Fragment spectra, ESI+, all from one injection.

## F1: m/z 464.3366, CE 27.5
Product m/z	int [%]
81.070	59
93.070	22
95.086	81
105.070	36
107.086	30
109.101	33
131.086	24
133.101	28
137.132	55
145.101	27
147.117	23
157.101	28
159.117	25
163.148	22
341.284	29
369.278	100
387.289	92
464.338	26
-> Fragments: 387.289 C25H39O3+, 369.278 C25H37O2+, 137.132 C10H17+, 105.070 C8H9+, 95.086 C7H11+, 81.070 C6H9+. Ion C27H46NO5+, likely [M+NH4]+ of C27H42O5; structure open. (p = 0.97).

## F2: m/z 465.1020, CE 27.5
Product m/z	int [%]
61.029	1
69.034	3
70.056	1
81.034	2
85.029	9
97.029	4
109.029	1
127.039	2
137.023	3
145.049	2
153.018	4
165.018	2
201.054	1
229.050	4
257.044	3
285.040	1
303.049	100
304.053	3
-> Neutral losses: C6H10O5 (an anhydrohexose) to 303.049. Putatively Hyperoside (C21H20O12, [M+H]+): Oc1ccc(-c2oc3cc(O)cc(O)c3c(=O)c2OC2OC(CO)C(O)C(O)C2O)cc1O The isomer Isoquercitroside (O=c1c(OC2OC(C(O)CO)C(O)C2O)c(-c2ccc(O)c(O)c2)oc2cc(O)cc(O)c12) fits about as well. Class: Flavonoids.

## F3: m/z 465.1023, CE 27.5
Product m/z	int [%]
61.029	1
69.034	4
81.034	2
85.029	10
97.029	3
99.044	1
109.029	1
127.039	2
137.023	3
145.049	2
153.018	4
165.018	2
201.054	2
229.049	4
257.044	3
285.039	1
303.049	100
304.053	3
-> Main product ions: 303.049 C15H11O7+, 229.049 C13H9O4+, 85.029 C4H5O2+, 69.034 C4H5O+. [M+H]+, C21H20O12, O=c1c(OC2OC(CO)C(O)C(O)C2O)c(-c2ccc(O)c(O)c2)oc2cc(O)cc(O)c12, Hyperoside [level 2] Ambiguous: Isoquercitroside (O=c1c(OC2OC(C(O)CO)C(O)C2O)c(-c2ccc(O)c(O)c2)oc2cc(O)cc(O)c12) fits too. (Phenylpropanoids and polyketides > Flavonoids).

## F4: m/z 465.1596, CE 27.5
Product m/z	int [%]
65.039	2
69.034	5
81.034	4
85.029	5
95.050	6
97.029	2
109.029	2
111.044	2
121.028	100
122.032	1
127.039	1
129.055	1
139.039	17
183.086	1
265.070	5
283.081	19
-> Main product ions: 283.081 C13H15O7+, 139.039 C7H7O3+, 121.028 C7H5O2+, 95.050 C6H7O+. Ion formula C19H29O13+; adduct and structure open. Likely class: Fatty Acyls. (p = 1.00).

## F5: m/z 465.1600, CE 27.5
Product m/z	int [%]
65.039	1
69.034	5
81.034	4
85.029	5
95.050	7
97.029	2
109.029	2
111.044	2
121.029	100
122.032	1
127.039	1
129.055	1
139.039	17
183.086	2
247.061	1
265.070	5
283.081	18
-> Assigned ions: 283.081 C13H15O7+, 139.039 C7H7O3+, 121.029 C7H5O2+, 95.050 C6H7O+, 85.029 C4H5O2+, 69.034 C4H5O+. Ion C19H29O13+, likely [M+H]+ of C19H28O13; structure open. Likely class: Fatty Acyls. (p = 1.00).
Ranked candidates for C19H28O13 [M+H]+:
O=C(OCC1OC(OCC(O)C(O)C(O)C(O)CO)C(O)C(O)C1O)c1ccc(O)cc1 (in silico) (0.17)
not listed (0.83)

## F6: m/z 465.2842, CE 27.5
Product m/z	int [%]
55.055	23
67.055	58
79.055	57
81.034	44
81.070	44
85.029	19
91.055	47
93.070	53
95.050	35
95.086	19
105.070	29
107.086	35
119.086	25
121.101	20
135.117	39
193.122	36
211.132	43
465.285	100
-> Main product ions: 93.070 C7H9+, 91.055 C7H7+, 81.070 C6H9+, 81.034 C5H5O+, 79.055 C6H7+, 67.055 C5H7+. Ion formula C26H41O7+; adduct and structure open. (p = 0.96).

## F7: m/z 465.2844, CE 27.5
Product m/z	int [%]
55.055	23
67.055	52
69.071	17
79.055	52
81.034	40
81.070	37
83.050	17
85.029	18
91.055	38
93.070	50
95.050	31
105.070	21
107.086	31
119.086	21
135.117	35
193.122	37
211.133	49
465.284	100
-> Assigned ions: 211.133 C12H19O3+, 93.070 C7H9+, 91.055 C7H7+, 81.034 C5H5O+, 79.055 C6H7+, 67.055 C5H7+. Ion formula C26H41O7+; adduct and structure open. (p = 0.96).

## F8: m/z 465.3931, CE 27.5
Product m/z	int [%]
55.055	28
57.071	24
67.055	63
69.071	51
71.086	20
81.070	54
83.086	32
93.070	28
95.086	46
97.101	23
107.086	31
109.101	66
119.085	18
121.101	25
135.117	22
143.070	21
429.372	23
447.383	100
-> Peaks explained: 447.383 C29H51O3+, 109.101 C8H13+, 95.086 C7H11+, 81.070 C6H9+, 69.071 C5H9+, 67.055 C5H7+. Ion formula probably C29H53O4+. (p = 0.78).

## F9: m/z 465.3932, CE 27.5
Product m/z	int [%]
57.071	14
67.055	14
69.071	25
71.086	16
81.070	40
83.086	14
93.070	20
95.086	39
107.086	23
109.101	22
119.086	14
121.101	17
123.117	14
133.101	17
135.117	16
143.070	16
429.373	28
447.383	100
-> Fragments: 447.383 C29H51O3+, 95.086 C7H11+, 81.070 C6H9+. Ion formula probably C29H53O4+. (p = 0.78).

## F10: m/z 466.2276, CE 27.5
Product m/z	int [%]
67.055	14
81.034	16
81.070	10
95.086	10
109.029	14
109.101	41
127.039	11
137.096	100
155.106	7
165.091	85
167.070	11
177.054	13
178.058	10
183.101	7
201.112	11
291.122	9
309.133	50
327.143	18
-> Fragments: 165.091 C10H13O2+, 137.096 C9H13O+, 109.101 C8H13+. Ion C20H36NO11+, likely [M+NH4]+ of C20H32O11; structure open. (p = 0.97).

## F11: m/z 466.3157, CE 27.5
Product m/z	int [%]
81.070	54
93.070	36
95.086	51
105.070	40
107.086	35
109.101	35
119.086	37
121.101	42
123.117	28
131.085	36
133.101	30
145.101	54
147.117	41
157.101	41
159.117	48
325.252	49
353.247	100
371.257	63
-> Fragment formulas: 371.257 C24H35O3+, 353.247 C24H33O2+. Ion C26H44NO6+, likely [M+NH4]+ of C26H40O6; structure open. (p = 0.96).

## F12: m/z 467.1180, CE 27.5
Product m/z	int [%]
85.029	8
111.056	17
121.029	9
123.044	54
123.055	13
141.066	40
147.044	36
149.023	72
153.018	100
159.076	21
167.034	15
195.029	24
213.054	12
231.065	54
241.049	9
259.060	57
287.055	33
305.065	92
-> Main product ions: 305.065 C15H13O7+, 153.018 C7H5O4+, 149.023 C8H5O3+. [M+H]+ of Taxifolin 7-glucoside (C21H22O12); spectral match. O=C1c2c(O)cc(OC3OC(CO)C(O)C(O)C3O)cc2OC(c2ccc(O)c(O)c2)C1O The isomer Taxifolin-3-glucoside (O=C1c2c(O)cc(O)cc2OC(c2ccc(O)c(O)c2)C1OC1OC(CO)C(O)C(O)C1O) fits about as well. Belongs to Phenylpropanoids and polyketides > Flavonoids.
